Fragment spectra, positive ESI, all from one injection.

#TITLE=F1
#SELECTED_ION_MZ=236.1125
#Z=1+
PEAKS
85.0647=5.69 <C5H9O+>
97.0647=3.13
113.0595=100.00 <C6H9O2+>
115.0752=9.37 <C6H11O2+>
151.0750=15.94
159.0650=16.17 <C7H11O4+ (C2H7NO2 lost)>
195.0873=7.10
200.1066=3.07
218.0446=3.94
218.0812=3.23
218.1178=4.15
END
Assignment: C9H18NO6+; most likely C9H14O6 as [M+NH4]+. No structure assigned. tR 2.4 min.
Structure candidates for C9H14O6 [M+NH4]+, most likely first: triacetin, CC(=O)OCC(COC(C)=O)OC(C)=O, p=0.16; other, p=0.84

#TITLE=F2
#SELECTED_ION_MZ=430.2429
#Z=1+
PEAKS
81.0699=10.39 <C6H9+>
84.0808=8.64 <C5H10N+>
99.0439=8.72 <C5H7O2+>
102.0912=10.41 <C5H12NO+>
115.0388=15.09 <C5H7O3+>
123.1166=26.29 <C9H15+>
159.0650=34.45 <C7H11O4+>
176.0914=3.92
216.1228=100.00 <C10H18NO4+>
242.1383=4.89 <C12H20NO4+>
430.2428=27.05 <C21H36NO8+ precursor>
END
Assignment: Composition C21H36NO8+; not identified further. tR 2.4 min.

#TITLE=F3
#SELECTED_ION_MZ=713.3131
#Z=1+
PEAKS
81.0699=9.60 <C6H9+>
84.0807=25.85 <C5H10N+>
99.0438=6.51 <C5H7O2+>
102.0911=9.81 <C5H12NO+>
115.0388=9.22 <C5H7O3+>
123.1166=25.68 <C9H15+>
136.0755=94.92 <C8H10NO+>
159.0650=28.76 <C7H11O4+>
166.1587=6.35 <C11H20N+>
182.0809=7.01 <C9H12NO3+>
202.1069=6.63 <C9H16NO4+>
216.1228=100.00 <C10H18NO4+>
223.1074=15.50 <C11H15N2O3+>
239.1022=5.81 <C11H15N2O4+>
242.1380=6.02 <C12H20NO4+>
285.1801=5.72 <C14H25N2O4+>
298.2004=23.38 <C16H28NO4+>
499.3006=10.06
END
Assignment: C34H45N6O11+; most likely C34H44N6O11 as [M+H]+. No structure assigned. Likely class: Polypeptides. tR 2.4 min.
Structure candidates for C34H44N6O11 [M+H]+, most likely first: CC(C)CC(NC(=O)C1CCC(=O)N1)C(=O)NC(CO)C(=O)NC(Cc1ccc(O)cc1)C(=O)NCC(=O)NC(Cc1ccc(O)cc1)C(=O)O (in silico), p=0.14; CCC(C)C(NC(=O)C1CCC(=O)N1)C(=O)NC(CO)C(=O)NC(Cc1ccc(O)cc1)C(=O)NCC(=O)NC(Cc1ccc(O)cc1)C(=O)O (in silico), p=0.04; other, p=0.82

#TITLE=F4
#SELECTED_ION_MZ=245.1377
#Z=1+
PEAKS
97.0647=8.92 <C6H9O+>
99.0439=4.35 <C5H7O2+>
113.0595=100.00 <C6H9O2+>
115.0752=25.56 <C6H11O2+>
131.0700=3.91
141.0908=6.34 <C8H13O2+>
245.1391=17.81 <C12H21O5+ precursor>
END
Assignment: C12H21O5+; most likely C12H20O5 as [M+H]+. No structure assigned. tR 2.5 min.

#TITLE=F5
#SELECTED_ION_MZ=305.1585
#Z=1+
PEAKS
87.0441=3.96
89.0597=21.13 <C4H9O2+>
99.0803=10.95 <C6H11O+>
115.0388=3.66
127.0752=42.94 <C7H11O2+>
133.0858=5.81 <C6H13O3+>
199.0962=100.00 <C10H15O4+>
261.1329=7.76 <C12H21O6+ (C2H4O lost)>
305.1591=8.65 <C14H25O7+ precursor>
END
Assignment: Best ion formula, uncertain: C14H25O7+. tR 2.5 min.

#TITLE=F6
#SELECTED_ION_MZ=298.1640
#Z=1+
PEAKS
109.1011=51.12 <C8H13+>
116.0705=68.80 <C5H10NO2+>
137.0959=25.32 <C9H13O+>
155.1065=17.60 <C9H15O2+>
252.1591=44.26 <C14H22NO3+ (CH2O2 lost)>
280.1538=100.00 <C15H22NO4+ (H2O lost)>
283.1402=3.23
298.1639=33.23 <C15H24NO5+ precursor>
END
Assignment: C15H24NO5+; most likely C15H23NO5 as [M+H]+. No structure assigned. tR 2.5 min.
Structure candidates for C15H23NO5 [M+H]+, most likely first: CC1(C(=O)N2CCCC2C(=O)O)CCC(C(=O)O)C1(C)C, p=0.15; CC1(C(=O)O)CCC(C(=O)N2CCCC2C(=O)O)C1(C)C (in silico), p=0.13; other, p=0.72

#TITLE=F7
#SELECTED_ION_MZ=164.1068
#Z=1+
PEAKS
105.0696=5.17 <C8H9+ (C2H5NO lost)>
121.1011=100.00 <C9H13+ (HNCO lost)>
134.0963=13.60 <C9H12N+ (CH2O lost)>
146.0599=3.15
147.0801=12.15 <C10H11O+ (NH3 lost)>
164.1068=47.85 <C10H14NO+ precursor>
END
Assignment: C10H14NO+; most likely C10H13NO as [M+H]+. No structure assigned. tR 2.5 min.
Structure candidates for C10H13NO [M+H]+, most likely first: 2,4,6-trimethylbenzamide, Cc1cc(C)c(C(N)=O)c(C)c1, p=0.06; 2,3,6-trimethylbenzamide, Cc1ccc(C)c(C(N)=O)c1C, p=0.04; other, p=0.90

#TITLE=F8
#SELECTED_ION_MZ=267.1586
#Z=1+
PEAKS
89.0596=71.19
105.0699=5.25 <C8H9+>
107.0490=15.39 <C7H7O+>
121.0645=3.38
124.0755=3.99
133.0647=10.70 <C9H9O+>
133.0857=38.33
133.1004=5.62 <C10H13+>
135.0802=100.00 <C9H11O+>
144.0806=28.00
161.0958=22.17 <C11H13O+>
267.1546=38.57
END
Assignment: Composition C15H23O4+; not identified further. tR 2.5 min.

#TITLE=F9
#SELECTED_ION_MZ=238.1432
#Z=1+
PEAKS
87.0440=100.00 <C4H7O2+>
132.0806=3.57
133.0884=28.10
134.0962=11.07 <C9H12N+>
160.1119=13.06 <C11H14N+ (C2H6O3 lost)>
178.1225=31.30 <C11H16NO+ (C2H4O2 lost)>
238.1435=21.59 <C13H20NO3+ precursor>
END
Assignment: C13H20NO3+; most likely C13H19NO3 as [M+H]+. No structure assigned. tR 2.6 min.
Structure candidates for C13H19NO3 [M+H]+, most likely first: 2-[N-(2-hydroxyethyl)-3-methylanilino]ethyl acetate, CC(=O)OCCN(CCO)c1cccc(C)c1 (in silico), p=0.19; CC(=O)OCCN(CCO)c1ccc(C)cc1 (in silico), p=0.05; other, p=0.76

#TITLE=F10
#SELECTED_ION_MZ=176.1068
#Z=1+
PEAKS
95.0123=1.04
100.8743=0.68
118.0649=2.69 <C8H8N+ (C3H6O lost)>
120.0805=3.47 <C8H10N+ (C3H4O lost)>
130.0648=0.84 <C9H8N+ (C2H6O lost)>
132.0803=1.46 <C9H10N+ (C2H4O lost)>
133.0883=11.29
134.0963=0.82 <C9H12N+ (C2H2O lost)>
146.0962=7.27 <C10H12N+ (CH2O lost)>
148.0762=0.89 <C9H10NO+ (C2H4 lost)>
148.1118=10.13 <C10H14N+ (CO lost)>
158.0963=1.38 <C11H12N+ (H2O lost)>
176.1067=100.00 <C11H14NO+ precursor>
END
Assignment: Composition C11H14NO+; not identified further. tR 2.6 min.
Structure candidates, most likely first: (2-morpholin-4-ylphenyl)methanol, OCc1ccccc1N1CCOCC1 as [M+H-H2O]+, p=0.17; 2-(3,4-dihydro-2H-quinolin-1-yl)acetaldehyde, O=CCN1CCCc2ccccc21 as [M+H]+, p=0.05; 6-methyl-3,4-dihydro-2H-quinoline-1-carbaldehyde, Cc1ccc2c(c1)CCCN2C=O as [M+H]+, p=0.04; other, p=0.74

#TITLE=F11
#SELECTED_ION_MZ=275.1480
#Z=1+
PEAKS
95.0854=40.50 <C7H11+>
109.0646=11.65 <C7H9O+>
123.0802=100.00 <C8H11O+>
141.0907=6.22 <C8H13O2+>
151.0751=18.07 <C9H11O2+>
167.1064=12.24 <C10H15O2+>
169.0856=11.99 <C9H13O3+>
185.1169=23.97 <C10H17O3+ (C3H6O3 lost)>
195.1012=10.10 <C11H15O3+ (C2H8O3 lost)>
213.1117=13.12 <C11H17O4+ (C2H6O2 lost)>
275.1480=4.82 <C13H23O6+ precursor>
END
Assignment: C13H23O6+; most likely C13H22O6 as [M+H]+. No structure assigned. tR 2.7 min.

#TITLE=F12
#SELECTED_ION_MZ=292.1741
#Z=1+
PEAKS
95.0854=30.69 <C7H11+>
109.0646=11.01 <C7H9O+>
115.0753=14.21 <C6H11O2+>
123.0803=100.00 <C8H11O+>
141.0907=7.34 <C8H13O2+>
151.0752=26.56 <C9H11O2+>
167.1065=12.93 <C10H15O2+>
169.0858=15.45
185.0512=29.93
185.1169=35.25 <C10H17O3+>
195.1013=16.25 <C11H15O3+ (C2H11NO3 lost)>
203.0616=18.43
204.0655=5.01
213.1118=25.20 <C11H17O4+ (C2H9NO2 lost)>
247.0878=25.93
257.1382=5.51 <C13H21O5+ (H2O + NH3 lost)>
275.1484=14.59 <C13H23O6+ (NH3 lost)>
END
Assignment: C13H26NO6+; most likely C13H22O6 as [M+NH4]+. No structure assigned. tR 2.7 min.

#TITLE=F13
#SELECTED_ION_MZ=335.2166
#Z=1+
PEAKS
83.0491=3.35
88.0392=3.25
98.0963=23.93 <C6H12N+>
112.0755=13.75 <C6H10NO+>
112.1119=3.37
126.0912=11.36 <C7H12NO+>
126.1275=7.21 <C8H16N+>
140.1431=3.38
151.1114=3.96
168.1381=100.00 <C10H18NO+>
185.1645=12.15 <C10H21N2O+>
211.1438=8.77
212.1642=4.06 <C12H22NO2+>
229.1548=9.36 <C11H21N2O3+>
229.1905=10.06 <C12H25N2O2+>
255.1698=17.18 <C13H23N2O3+ (C2H8O3 lost)>
273.1803=81.88 <C13H25N2O4+ (C2H6O2 lost)>
END
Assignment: C15H31N2O6+; most likely C15H30N2O6 as [M+H]+. No structure assigned. tR 2.7 min.
Structure candidates for C15H30N2O6 [M+H]+, most likely first: CC(CCNC(=O)OCCO)CC(C)(C)CNC(=O)OCCO, p=0.19; CC(CNC(=O)OCCO)CC(C)(C)CCNC(=O)OCCO, p=0.11; O=C(NCCCCCCCCCNC(=O)OCCO)OCCO (in silico), p=0.04; other, p=0.66

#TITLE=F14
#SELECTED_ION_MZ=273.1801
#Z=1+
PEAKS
83.0492=5.68 <C5H7O+>
86.0964=13.60 <C5H12N+>
88.0393=5.16 <C3H6NO2+>
98.0963=33.84 <C6H12N+>
112.0755=22.72 <C6H10NO+>
112.1119=6.28 <C7H14N+>
126.0912=18.44 <C7H12NO+>
126.1276=11.40 <C8H16N+>
132.1017=6.70 <C6H14NO2+>
140.1434=4.17 <C9H18N+>
151.1114=5.63 <C10H15O+>
168.1381=100.00 <C10H18NO+>
185.1648=11.53 <C10H21N2O+ (C3H4O3 lost)>
212.1641=5.84 <C12H22NO2+ (CH3NO2 lost)>
229.1543=8.78 <C11H21N2O3+ (C2H4O lost)>
229.1903=8.94 <C12H25N2O2+ (CO2 lost)>
255.1701=14.64 <C13H23N2O3+ (H2O lost)>
273.1814=35.91 <C13H25N2O4+ precursor>
END
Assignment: Composition C13H25N2O4+; not identified further. tR 2.7 min.

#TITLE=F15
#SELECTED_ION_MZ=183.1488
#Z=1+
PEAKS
83.0491=7.57 <C5H7O+>
85.0647=8.87 <C5H9O+ (C5H10N2 lost)>
90.9475=5.20
100.0755=60.35 <C5H10NO+ (C5H9N lost)>
113.9635=17.69
131.9740=9.84
141.9585=5.44
156.1382=100.00 <C9H18NO+ (HCN lost)>
159.9689=7.05
183.1490=15.72 <C10H19N2O+ precursor>
END
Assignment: C10H19N2O+; most likely C10H18N2O as [M+H]+. No structure assigned. tR 2.7 min.

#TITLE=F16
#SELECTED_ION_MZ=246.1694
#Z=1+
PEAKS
81.0699=13.72 <C6H9+>
83.0492=3.09
97.1010=56.40 <C7H13+>
98.0963=21.59 <C6H12N+>
114.1275=18.32 <C7H16N+>
123.1166=39.18 <C9H15+>
140.1067=70.41 <C8H14NO+>
140.1428=6.76 <C9H18N+>
141.1272=4.09 <C9H17O+>
142.0860=4.90 <C7H12NO2+>
156.1380=3.28
158.1538=5.18 <C9H20NO+ (C3H4O3 lost)>
184.1329=100.00 <C10H18NO2+ (C2H6O2 lost)>
202.1433=7.95 <C10H20NO3+ (C2H4O lost)>
218.0809=3.22
228.1589=4.94 <C12H22NO3+ (H2O lost)>
END
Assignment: Composition C12H24NO4+; not identified further. Likely class: Carboxylic acids and derivatives. tR 2.7 min.

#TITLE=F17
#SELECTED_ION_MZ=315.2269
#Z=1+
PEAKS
113.0595=100.00 <C6H9O2+>
131.0701=4.44 <C6H11O3+>
142.1588=4.49 <C9H20N+>
185.1645=18.76 <C10H21N2O+>
315.2272=30.83 <C16H31N2O4+ precursor>
END
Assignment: C16H31N2O4+; most likely C16H30N2O4 as [M+H]+. No structure assigned. tR 2.8 min.

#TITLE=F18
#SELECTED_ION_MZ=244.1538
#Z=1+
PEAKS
89.0596=28.47 <C4H9O2+>
91.0541=3.68
93.0698=17.90 <C7H9+>
95.0490=3.76
121.0646=100.00 <C8H9O+>
133.0857=8.91 <C6H13O3+>
139.0751=5.51 <C8H11O2+>
147.0802=3.43
165.0908=35.55 <C10H13O2+ (C2H9NO2 lost)>
227.1275=23.03 <C12H19O4+ (NH3 lost)>
END
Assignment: Composition C12H22NO4+; not identified further. tR 2.8 min.

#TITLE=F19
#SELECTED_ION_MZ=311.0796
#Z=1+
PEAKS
92.0493=4.37 <C6H6N+ (*c1ccc(N)cc1)>
108.0442=39.87 <C6H6NO+>
110.0599=2.76 <C6H8NO+>
127.0499=2.64 <C5H7N2O2+>
154.0609=4.26 <C6H8N3O2+ (*Nc1cc(OC)nc(OC)n1)>
155.0687=6.00
156.0112=70.17 <C6H6NO2S+ (*S(=O)(=O)c1ccc(N)cc1)>
156.0766=82.18 <C6H10N3O2+ (*Nc1cc(OC)nc(OC)n1)>
173.0582=3.84
218.0228=13.53 <C6H8N3O4S+ (*S(=O)(=O)Nc1cc(OC)nc(OC)n1)>
230.0793=4.68
245.1029=23.23 <C12H13N4O2+ (H2O2S lost)>
311.0800=100.00 <C12H15N4O4S+ precursor>
END
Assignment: Level 2: Sulfadimethoxine | C12H14N4O4S | [M+H]+ | COc1cc(NS(=O)(=O)c2ccc(N)cc2)nc(OC)n1. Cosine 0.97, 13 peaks. tR 2.9 min.

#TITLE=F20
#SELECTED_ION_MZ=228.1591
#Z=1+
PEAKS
95.0490=58.66 <C6H7O+>
97.1011=81.01 <C7H13+>
98.0963=10.97 <C6H12N+>
104.0495=19.40 <C7H6N+>
109.0646=11.32 <C7H9O+>
123.1165=19.93 <C9H15+>
125.0596=21.62 <C7H9O2+>
128.0705=8.65 <C6H10NO2+>
140.1432=53.07 <C9H18N+ (C3H4O3 lost)>
142.0861=36.59 <C7H12NO2+ (C5H10O lost)>
149.0592=19.73
165.1272=61.59 <C11H17O+ (CH5NO2 lost)>
166.1225=23.25 <C10H16NO+ (C2H6O2 lost)>
184.1329=98.34 <C10H18NO2+ (C2H4O lost)>
186.1123=9.91 <C9H16NO3+ (C3H6 lost)>
211.1327=82.53 <C12H19O3+ (NH3 lost)>
212.9910=9.58
228.1588=100.00 <C12H22NO3+ precursor>
END
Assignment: Composition C12H22NO3+; not identified further. tR 3.0 min.

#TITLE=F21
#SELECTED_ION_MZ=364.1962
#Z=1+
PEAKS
87.0440=6.40 <C4H7O2+>
101.0596=22.49 <C5H9O2+>
113.0595=7.15 <C6H9O2+>
143.0701=100.00 <C7H11O3+>
187.0962=56.15 <C9H15O4+>
220.0969=4.17
329.1589=34.91 <C16H25O7+ (H2O + NH3 lost)>
END
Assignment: C16H30NO8+; most likely C16H26O8 as [M+NH4]+. No structure assigned. tR 3.1 min.
Structure candidates for C16H26O8 [M+NH4]+, most likely first: C=C(C)C(=O)OCC(O)COCCOCC(O)COC(=O)C(=C)C, p=0.18; C=C(C)C(=O)COC(O)COCCOCC(O)COC(=O)C(=C)C, p=0.05; CC=CC(=O)OCC(O)COCCOCC(O)COC(=O)C=CC, p=0.04; other, p=0.73

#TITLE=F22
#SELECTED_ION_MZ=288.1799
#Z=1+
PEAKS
81.0699=3.94
85.0283=3.19
99.0439=4.00 <C5H7O2+>
107.0854=4.42 <C8H11+>
109.0647=4.24 <C7H9O+>
109.1011=32.03 <C8H13+>
123.0803=5.45 <C8H11O+>
123.1166=40.19 <C9H15+>
131.0337=6.96 <C5H7O4+>
133.1009=4.87 <C10H13+>
151.1116=41.82 <C10H15O+>
157.0496=6.06 <C7H9O4+>
169.1221=7.37 <C10H17O2+>
207.1374=3.55
225.1483=81.40 <C13H21O3+ (CH5NO2 lost)>
253.1430=100.00 <C14H21O4+ (H2O + NH3 lost)>
270.1845=4.68
271.1535=44.70 <C14H23O5+ (NH3 lost)>
END
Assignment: C14H26NO5+; most likely C14H22O5 as [M+NH4]+. No structure assigned. tR 3.1 min.

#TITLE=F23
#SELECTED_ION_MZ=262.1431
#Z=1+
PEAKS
113.0594=89.89 <C6H9O2+>
115.0751=9.05 <C6H11O2+>
158.0961=3.04
171.1039=12.78 <C12H13N+•>
172.1117=4.23 <C12H14N+ (C3H6O3 lost)>
183.1040=4.28
198.1273=7.46 <C14H16N+ (CH2O2 + H2O lost)>
216.1380=81.88 <C14H18NO+ (CH2O2 lost)>
234.1484=100.00 <C14H20NO2+ (CO lost)>
262.1431=11.94 <C15H20NO3+ precursor>
END
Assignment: C15H20NO3+; most likely C15H19NO3 as [M+H]+. No structure assigned. tR 3.1 min.

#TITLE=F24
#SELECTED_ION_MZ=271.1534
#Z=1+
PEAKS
81.0699=18.40 <C6H9+>
85.0284=11.66 <C4H5O2+>
99.0440=12.85 <C5H7O2+>
107.0852=11.47 <C8H11+>
109.0646=12.20 <C7H9O+>
109.1010=71.00 <C8H13+>
123.0803=10.70 <C8H11O+>
123.1167=100.00 <C9H15+>
131.0338=23.01 <C5H7O4+>
133.1012=11.96 <C10H13+>
151.1116=78.42 <C10H15O+>
157.0494=11.43 <C7H9O4+>
161.1071=9.60
169.1222=15.83 <C10H17O2+>
225.1484=85.16 <C13H21O3+ (CH2O2 lost)>
243.0647=10.08
253.1432=71.88 <C14H21O4+ (H2O lost)>
271.1497=38.11
END
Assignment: Composition C14H23O5+; not identified further. May be an in-source fragment of F22. tR 3.1 min.

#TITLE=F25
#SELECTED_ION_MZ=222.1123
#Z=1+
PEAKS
91.0540=2.56 <C7H7+>
107.0727=2.25
108.0806=26.09 <C7H10N+>
119.0488=3.70 <C8H7O+>
134.0967=2.01 <C9H12N+ (C3H4O3 lost)>
135.0439=2.40 <C8H7O2+ (C4H9NO lost)>
136.1117=2.07 <C9H14N+ (C3H2O3 lost)>
150.0548=2.73 <C8H8NO2+ (C4H8O lost)>
150.0913=28.95 <C9H12NO+ (C3H4O2 lost)>
152.0705=9.11 <C8H10NO2+ (C4H6O lost)>
162.0912=8.35 <C10H12NO+ (C2H4O2 lost)>
163.0388=3.52 <C9H7O3+ (C3H9N lost)>
176.0161=21.06
176.0708=6.52 <C10H10NO2+ (C2H6O lost)>
178.0858=18.83 <C10H12NO2+ (C2H4O lost)>
178.1225=6.27 <C11H16NO+ (CO2 lost)>
194.0808=40.07 <C10H12NO3+ (C2H4 lost)>
222.1122=100.00 <C12H16NO3+ precursor>
END
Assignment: C12H16NO3+; most likely C12H15NO3 as [M+H]+. No structure assigned. tR 3.2 min.
Structure candidates for C12H15NO3 [M+H]+, most likely first: ethyl 4-[acetyl(methyl)amino]benzoate, CCOC(=O)c1ccc(N(C)C(C)=O)cc1, p=0.08; ethyl 4-acetamido-3-methylbenzoate, CCOC(=O)c1ccc(NC(C)=O)c(C)c1, p=0.05; other, p=0.87

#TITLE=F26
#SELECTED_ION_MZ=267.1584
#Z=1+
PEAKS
85.0648=22.57 <C5H9O+>
89.0596=73.68
105.0699=10.27 <C8H9+>
107.0488=20.07 <C7H7O+>
109.1010=7.62 <C8H13+>
121.0647=7.91 <C8H9O+>
123.1163=8.10 <C9H15+>
131.0849=7.23 <C10H11+>
133.0645=20.20 <C9H9O+>
133.0856=32.06
133.1011=8.84 <C10H13+>
135.0802=100.00 <C9H11O+>
159.0803=15.64
161.0959=99.80 <C11H13O+>
187.1115=30.30 <C13H15O+ (C2H8O3 lost)>
249.1283=9.77
249.1513=26.12
267.1591=24.50 <C15H23O4+ precursor>
END
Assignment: Composition C15H23O4+; not identified further. tR 3.2 min.

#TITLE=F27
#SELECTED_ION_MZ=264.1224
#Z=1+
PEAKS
94.0649=4.09 <C6H8N+>
113.0594=15.53 <C6H9O2+>
115.0753=5.77 <C6H11O2+>
122.0598=72.61 <C7H8NO+>
132.0801=4.39 <C9H10N+>
148.0393=7.84 <C8H6NO2+>
150.0546=12.65 <C8H8NO2+>
166.0496=23.83 <C8H8NO3+ (C6H10O lost)>
178.0860=51.86 <C10H12NO2+ (C4H6O2 lost)>
194.0808=100.00 <C10H12NO3+ (C4H6O lost)>
END
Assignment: Composition C14H18NO4+; not identified further. tR 3.2 min.

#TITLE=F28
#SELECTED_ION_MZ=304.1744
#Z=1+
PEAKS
81.0699=5.63 <C6H9+>
89.0596=15.53 <C4H9O2+>
109.0647=8.23 <C7H9O+>
113.0595=56.30 <C6H9O2+>
127.0751=7.43 <C7H11O2+>
133.0858=12.45 <C6H13O3+>
153.0908=10.07 <C9H13O2+>
155.0702=3.46
181.0856=38.26
199.0961=32.35 <C10H15O4+>
243.1224=4.90 <C12H19O5+ (C2H7NO lost)>
287.1482=100.00 <C14H23O6+ (NH3 lost)>
END
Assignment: Best ion formula, uncertain: C14H26NO6+. tR 3.3 min.

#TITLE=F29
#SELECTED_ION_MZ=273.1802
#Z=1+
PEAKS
83.0493=5.01 <C5H7O+>
83.0856=4.06 <C6H11+>
88.0393=4.07 <C3H6NO2+>
98.0963=29.00 <C6H12N+>
112.0755=18.68 <C6H10NO+>
112.1118=4.23 <C7H14N+>
126.0912=16.16 <C7H12NO+>
126.1275=9.52 <C8H16N+>
140.1433=3.52
151.1115=4.84 <C10H15O+>
163.1227=5.70 <C10H15N2+>
168.1382=100.00 <C10H18NO+>
185.1647=12.79 <C10H21N2O+ (C3H4O3 lost)>
212.1650=3.77
229.1548=9.42 <C11H21N2O3+ (C2H4O lost)>
229.1902=7.14 <C12H25N2O2+ (CO2 lost)>
255.1701=14.65 <C13H23N2O3+ (H2O lost)>
273.1823=23.68 <C13H25N2O4+ precursor>
END
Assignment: Composition C13H25N2O4+; not identified further. tR 3.3 min.

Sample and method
Sample origin: Homo sapiens
Mass spectrometer: Q Exactive
Material: tooth powder
Clinical group: no disease reported
Extract: methanol-water (1:1)
Method: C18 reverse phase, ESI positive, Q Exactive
Data set: phase2 1000 teeth
MassIVE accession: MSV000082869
